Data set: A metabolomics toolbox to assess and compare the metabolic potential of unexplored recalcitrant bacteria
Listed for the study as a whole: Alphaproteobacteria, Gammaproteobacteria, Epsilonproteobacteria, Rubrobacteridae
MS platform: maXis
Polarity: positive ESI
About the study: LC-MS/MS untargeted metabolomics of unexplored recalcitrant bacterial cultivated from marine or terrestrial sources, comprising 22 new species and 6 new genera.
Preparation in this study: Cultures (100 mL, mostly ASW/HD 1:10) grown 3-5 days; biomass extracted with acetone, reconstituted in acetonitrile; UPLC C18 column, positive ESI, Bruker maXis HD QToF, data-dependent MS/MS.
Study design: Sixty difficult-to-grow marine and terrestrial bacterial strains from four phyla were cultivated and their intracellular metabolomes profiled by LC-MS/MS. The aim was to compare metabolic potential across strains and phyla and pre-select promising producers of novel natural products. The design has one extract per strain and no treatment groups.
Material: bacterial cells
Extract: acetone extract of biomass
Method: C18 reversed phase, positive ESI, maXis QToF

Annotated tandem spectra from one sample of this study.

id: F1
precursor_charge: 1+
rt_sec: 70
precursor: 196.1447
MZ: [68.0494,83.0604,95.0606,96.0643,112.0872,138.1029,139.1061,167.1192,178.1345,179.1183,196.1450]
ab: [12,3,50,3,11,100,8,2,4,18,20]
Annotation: Likely formula C10H17N3O ([M+H]+, ion C10H18N3O+). Likely class: Organonitrogen compounds. (p = 0.99).
Peak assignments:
196.1450 C10H18N3O+ (precursor)
179.1183 C10H15N2O+
138.1029 C7H12N3+
112.0872 C5H10N3+
95.0606 C5H7N2+
68.0494 C4H6N+
Chance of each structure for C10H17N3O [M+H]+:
30% CC(=O)CC(C)NCCc1c[nH]cn1
70% something else

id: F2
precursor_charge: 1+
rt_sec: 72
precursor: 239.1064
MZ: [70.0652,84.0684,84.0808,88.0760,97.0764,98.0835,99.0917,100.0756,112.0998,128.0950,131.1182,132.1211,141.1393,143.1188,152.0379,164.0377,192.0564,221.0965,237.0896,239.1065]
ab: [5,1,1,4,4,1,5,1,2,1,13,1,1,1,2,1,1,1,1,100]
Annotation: C8H18N2O4S, seen as [M+H]+. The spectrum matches 4-(2-Hydroxyethyl)-1-piperazineethanesulfonic acid, O=S(=O)([O-])CCN1CC[NH+](CCO)CC1 (MSI level 2). Compound class: Organoheterocyclic compounds > Diazinanes.
Peak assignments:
239.1065 C8H19N2O4S+ (precursor)
221.0965 C8H17N2O3S+
164.0377 C5H10NO3S+
152.0379 C4H10NO3S+
143.1188 C7H15N2O+
131.1182 C6H15N2O+
100.0756 C5H10NO+
99.0917 C5H11N2+
97.0764 C5H9N2+
88.0760 C4H10NO+
84.0808 C5H10N+
70.0652 C4H8N+

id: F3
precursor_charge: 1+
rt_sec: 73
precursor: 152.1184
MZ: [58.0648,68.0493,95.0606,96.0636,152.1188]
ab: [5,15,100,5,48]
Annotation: Composition C8H14N3+; not identified further. (p = 1.00).
Peak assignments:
152.1188 C8H14N3+ (precursor)
95.0606 C5H7N2+
68.0493 C4H6N+
58.0648 C3H8N+

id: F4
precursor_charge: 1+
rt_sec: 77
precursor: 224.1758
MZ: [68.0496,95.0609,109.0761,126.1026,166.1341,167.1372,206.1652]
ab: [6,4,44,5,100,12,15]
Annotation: Likely formula C12H21N3O ([M+H]+, ion C12H22N3O+). (p = 0.96).
Peak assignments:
206.1652 C12H20N3+
166.1341 C9H16N3+
126.1026 C6H12N3+
109.0761 C6H9N2+
68.0496 C4H6N+

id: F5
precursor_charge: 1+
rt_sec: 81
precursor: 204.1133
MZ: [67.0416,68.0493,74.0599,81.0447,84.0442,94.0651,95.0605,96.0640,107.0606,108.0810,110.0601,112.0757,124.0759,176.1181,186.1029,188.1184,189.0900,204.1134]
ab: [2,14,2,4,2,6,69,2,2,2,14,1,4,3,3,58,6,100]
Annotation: Composition C11H14N3O+; not identified further. (p = 0.97).
Peak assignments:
204.1134 C11H14N3O+ (precursor)
186.1029 C11H12N3+
176.1181 C10H14N3+
124.0759 C7H10NO+
110.0601 C6H8NO+
95.0605 C5H7N2+
94.0651 C6H8N+
81.0447 C4H5N2+
68.0493 C4H6N+

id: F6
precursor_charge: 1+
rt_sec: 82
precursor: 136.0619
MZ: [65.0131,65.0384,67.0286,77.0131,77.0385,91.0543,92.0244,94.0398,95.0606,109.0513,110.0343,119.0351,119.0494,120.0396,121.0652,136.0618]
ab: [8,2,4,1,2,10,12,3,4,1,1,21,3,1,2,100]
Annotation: Composition C5H6N5+; not identified further. Likely class: Imidazopyrimidines. (p = 1.00).
Peak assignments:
136.0618 C5H6N5+ (precursor)
119.0351 C5H3N4+
109.0513 C4H5N4+
94.0398 C4H4N3+
92.0244 C4H2N3+
77.0131 C4HN2+
67.0286 C3H3N2+
65.0131 C3HN2+

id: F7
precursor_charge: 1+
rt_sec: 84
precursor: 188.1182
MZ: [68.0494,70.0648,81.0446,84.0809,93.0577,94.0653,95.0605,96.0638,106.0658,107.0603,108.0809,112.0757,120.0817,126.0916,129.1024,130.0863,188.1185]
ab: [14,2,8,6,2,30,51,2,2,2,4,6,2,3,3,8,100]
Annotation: Composition C11H14N3+; not identified further. (p = 0.99).
Peak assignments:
188.1185 C11H14N3+ (precursor)
120.0817 C8H10N+
108.0809 C7H10N+
107.0603 C6H7N2+
106.0658 C7H8N+
95.0605 C5H7N2+
94.0653 C6H8N+
84.0809 C5H10N+
81.0446 C4H5N2+
70.0648 C4H8N+
68.0494 C4H6N+

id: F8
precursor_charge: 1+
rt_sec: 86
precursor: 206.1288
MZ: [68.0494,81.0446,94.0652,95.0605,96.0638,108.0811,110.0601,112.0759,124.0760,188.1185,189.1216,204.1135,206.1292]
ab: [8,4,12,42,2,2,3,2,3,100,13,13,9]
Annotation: Composition C11H16N3O+; not identified further. (p = 1.00).
Peak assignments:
206.1292 C11H16N3O+ (precursor)
188.1185 C11H14N3+
95.0605 C5H7N2+
94.0652 C6H8N+
81.0446 C4H5N2+
68.0494 C4H6N+

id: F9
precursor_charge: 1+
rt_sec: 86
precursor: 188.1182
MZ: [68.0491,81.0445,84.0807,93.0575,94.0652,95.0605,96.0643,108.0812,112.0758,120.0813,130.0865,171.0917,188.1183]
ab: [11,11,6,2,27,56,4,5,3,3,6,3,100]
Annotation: Composition C11H14N3+; not identified further. (p = 0.99).
Peak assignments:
188.1183 C11H14N3+ (precursor)
171.0917 C11H11N2+
120.0813 C8H10N+
108.0812 C7H10N+
95.0605 C5H7N2+
94.0652 C6H8N+
84.0807 C5H10N+
81.0445 C4H5N2+
68.0491 C4H6N+

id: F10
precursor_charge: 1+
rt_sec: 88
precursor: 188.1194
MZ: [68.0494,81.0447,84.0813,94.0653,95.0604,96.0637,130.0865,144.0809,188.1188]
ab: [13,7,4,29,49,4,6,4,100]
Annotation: Composition C11H14N3+; not identified further. (p = 0.99).
Peak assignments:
188.1188 C11H14N3+ (precursor)
144.0809 C10H10N+
95.0604 C5H7N2+
94.0653 C6H8N+
84.0813 C5H10N+
81.0447 C4H5N2+
68.0494 C4H6N+

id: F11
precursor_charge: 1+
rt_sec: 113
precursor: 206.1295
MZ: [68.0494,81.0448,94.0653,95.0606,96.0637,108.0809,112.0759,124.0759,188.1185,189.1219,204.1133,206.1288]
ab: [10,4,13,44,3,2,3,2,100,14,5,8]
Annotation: Likely formula C11H15N3O ([M+H]+, ion C11H16N3O+). (p = 1.00).
Peak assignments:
206.1288 C11H16N3O+ (precursor)
188.1185 C11H14N3+
95.0606 C5H7N2+
94.0653 C6H8N+
68.0494 C4H6N+

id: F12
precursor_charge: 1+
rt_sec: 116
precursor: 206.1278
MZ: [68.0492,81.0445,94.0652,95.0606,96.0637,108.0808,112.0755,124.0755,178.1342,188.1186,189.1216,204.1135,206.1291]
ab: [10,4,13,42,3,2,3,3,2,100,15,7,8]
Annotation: Likely formula C11H15N3O ([M+H]+, ion C11H16N3O+). (p = 1.00).
Peak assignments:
206.1291 C11H16N3O+ (precursor)
188.1186 C11H14N3+
95.0606 C5H7N2+
94.0652 C6H8N+
81.0445 C4H5N2+
68.0492 C4H6N+

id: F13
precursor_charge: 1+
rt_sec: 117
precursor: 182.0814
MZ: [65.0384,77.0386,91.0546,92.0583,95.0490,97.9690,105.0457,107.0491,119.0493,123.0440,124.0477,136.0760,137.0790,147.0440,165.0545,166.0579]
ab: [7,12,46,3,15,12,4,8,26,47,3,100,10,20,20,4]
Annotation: C9H11NO3, seen as [M+H]+. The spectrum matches Tyrosine, NC(Cc1ccc(O)cc1)C(=O)O (MSI level 2). Class: Organic acids and derivatives / Carboxylic acids and derivatives.
Peak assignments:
165.0545 C9H9O3+
147.0440 C9H7O2+
136.0760 C8H10NO+
123.0440 C7H7O2+
119.0493 C8H7O+
107.0491 C7H7O+
95.0490 C6H7O+
91.0546 C7H7+
77.0386 C6H5+
65.0384 C5H5+

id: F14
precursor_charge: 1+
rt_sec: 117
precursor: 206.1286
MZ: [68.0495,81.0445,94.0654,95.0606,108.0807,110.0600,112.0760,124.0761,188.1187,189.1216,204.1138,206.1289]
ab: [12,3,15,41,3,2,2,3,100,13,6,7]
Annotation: Likely formula C11H15N3O ([M+H]+, ion C11H16N3O+). (p = 1.00).
Peak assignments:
206.1289 C11H16N3O+ (precursor)
188.1187 C11H14N3+
95.0606 C5H7N2+
94.0654 C6H8N+
68.0495 C4H6N+

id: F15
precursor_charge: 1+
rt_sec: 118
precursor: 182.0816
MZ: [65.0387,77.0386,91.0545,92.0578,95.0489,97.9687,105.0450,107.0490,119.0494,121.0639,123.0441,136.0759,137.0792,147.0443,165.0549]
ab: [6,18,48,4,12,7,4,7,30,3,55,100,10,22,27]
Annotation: Putatively Tyrosine (C9H11NO3, [M+H]+): NC(Cc1ccc(O)cc1)C(=O)O. Belongs to Organic acids and derivatives / Carboxylic acids and derivatives.
Peak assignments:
165.0549 C9H9O3+
147.0443 C9H7O2+
136.0759 C8H10NO+
123.0441 C7H7O2+
121.0639 C8H9O+
119.0494 C8H7O+
107.0490 C7H7O+
95.0489 C6H7O+
91.0545 C7H7+
77.0386 C6H5+
65.0387 C5H5+

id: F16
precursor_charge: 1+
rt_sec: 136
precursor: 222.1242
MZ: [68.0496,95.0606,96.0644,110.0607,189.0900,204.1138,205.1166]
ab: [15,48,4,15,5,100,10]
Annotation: Likely formula C11H15N3O2 ([M+H]+, ion C11H16N3O2+). (p = 0.82).
Peak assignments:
204.1138 C11H14N3O+
110.0607 C6H8NO+
95.0606 C5H7N2+
68.0496 C4H6N+

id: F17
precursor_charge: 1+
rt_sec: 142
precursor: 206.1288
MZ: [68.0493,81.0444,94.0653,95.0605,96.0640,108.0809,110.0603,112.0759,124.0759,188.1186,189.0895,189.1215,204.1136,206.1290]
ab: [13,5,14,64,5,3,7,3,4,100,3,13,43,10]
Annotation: Likely formula C11H15N3O ([M+H]+, ion C11H16N3O+). (p = 0.99).
Peak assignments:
206.1290 C11H16N3O+ (precursor)
188.1186 C11H14N3+
110.0603 C6H8NO+
95.0605 C5H7N2+
94.0653 C6H8N+
81.0444 C4H5N2+
68.0493 C4H6N+

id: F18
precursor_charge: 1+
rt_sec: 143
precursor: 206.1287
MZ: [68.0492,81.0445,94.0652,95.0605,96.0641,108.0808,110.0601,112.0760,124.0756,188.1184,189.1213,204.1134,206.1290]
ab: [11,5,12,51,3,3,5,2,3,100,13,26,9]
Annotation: Likely formula C11H15N3O ([M+H]+, ion C11H16N3O+). (p = 1.00).
Peak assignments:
206.1290 C11H16N3O+ (precursor)
188.1184 C11H14N3+
110.0601 C6H8NO+
95.0605 C5H7N2+
94.0652 C6H8N+
81.0445 C4H5N2+
68.0492 C4H6N+

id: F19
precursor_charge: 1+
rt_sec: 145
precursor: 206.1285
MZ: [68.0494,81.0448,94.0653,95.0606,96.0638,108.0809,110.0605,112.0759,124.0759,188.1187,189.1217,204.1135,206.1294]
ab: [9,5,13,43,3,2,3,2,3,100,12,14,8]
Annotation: Likely formula C11H15N3O ([M+H]+, ion C11H16N3O+). (p = 1.00).
Peak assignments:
206.1294 C11H16N3O+ (precursor)
188.1187 C11H14N3+
95.0606 C5H7N2+
94.0653 C6H8N+
81.0448 C4H5N2+
68.0494 C4H6N+

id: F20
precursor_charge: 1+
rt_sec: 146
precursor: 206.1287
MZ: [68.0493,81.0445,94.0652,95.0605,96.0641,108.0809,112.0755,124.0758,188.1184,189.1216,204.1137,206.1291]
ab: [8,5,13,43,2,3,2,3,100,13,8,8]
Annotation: Likely formula C11H15N3O ([M+H]+, ion C11H16N3O+). (p = 1.00).
Peak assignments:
206.1291 C11H16N3O+ (precursor)
188.1184 C11H14N3+
95.0605 C5H7N2+
94.0652 C6H8N+
81.0445 C4H5N2+
68.0493 C4H6N+

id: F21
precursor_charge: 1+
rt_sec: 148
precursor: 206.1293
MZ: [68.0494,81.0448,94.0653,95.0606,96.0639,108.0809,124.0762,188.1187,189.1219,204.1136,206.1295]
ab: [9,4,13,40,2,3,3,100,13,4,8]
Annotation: Likely formula C11H15N3O ([M+H]+, ion C11H16N3O+). (p = 1.00).
Peak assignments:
206.1295 C11H16N3O+ (precursor)
188.1187 C11H14N3+
95.0606 C5H7N2+
94.0653 C6H8N+
81.0448 C4H5N2+
68.0494 C4H6N+

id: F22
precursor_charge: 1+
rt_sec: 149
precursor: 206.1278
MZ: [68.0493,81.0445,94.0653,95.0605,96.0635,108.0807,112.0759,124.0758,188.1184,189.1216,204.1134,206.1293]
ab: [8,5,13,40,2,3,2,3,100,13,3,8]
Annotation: Likely formula C11H15N3O ([M+H]+, ion C11H16N3O+). (p = 1.00).
Peak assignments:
206.1293 C11H16N3O+ (precursor)
188.1184 C11H14N3+
95.0605 C5H7N2+
94.0653 C6H8N+
81.0445 C4H5N2+
68.0493 C4H6N+

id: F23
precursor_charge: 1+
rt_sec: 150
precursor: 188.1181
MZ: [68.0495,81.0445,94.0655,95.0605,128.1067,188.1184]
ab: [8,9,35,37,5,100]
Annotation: Composition C11H14N3+; not identified further. (p = 0.99).
Peak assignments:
188.1184 C11H14N3+ (precursor)
95.0605 C5H7N2+
94.0655 C6H8N+
81.0445 C4H5N2+
68.0495 C4H6N+

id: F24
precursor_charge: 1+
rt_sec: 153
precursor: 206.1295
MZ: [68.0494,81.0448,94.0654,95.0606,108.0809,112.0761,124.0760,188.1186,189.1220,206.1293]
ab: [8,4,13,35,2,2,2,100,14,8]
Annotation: Likely formula C11H15N3O ([M+H]+, ion C11H16N3O+). (p = 1.00).
Peak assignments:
206.1293 C11H16N3O+ (precursor)
188.1186 C11H14N3+
95.0606 C5H7N2+
94.0654 C6H8N+
68.0494 C4H6N+

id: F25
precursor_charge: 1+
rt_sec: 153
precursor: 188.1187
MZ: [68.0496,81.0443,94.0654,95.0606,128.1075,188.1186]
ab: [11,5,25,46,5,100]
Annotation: Composition C11H14N3+; not identified further. (p = 0.99).
Peak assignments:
188.1186 C11H14N3+ (precursor)
95.0606 C5H7N2+
94.0654 C6H8N+
81.0443 C4H5N2+
68.0496 C4H6N+
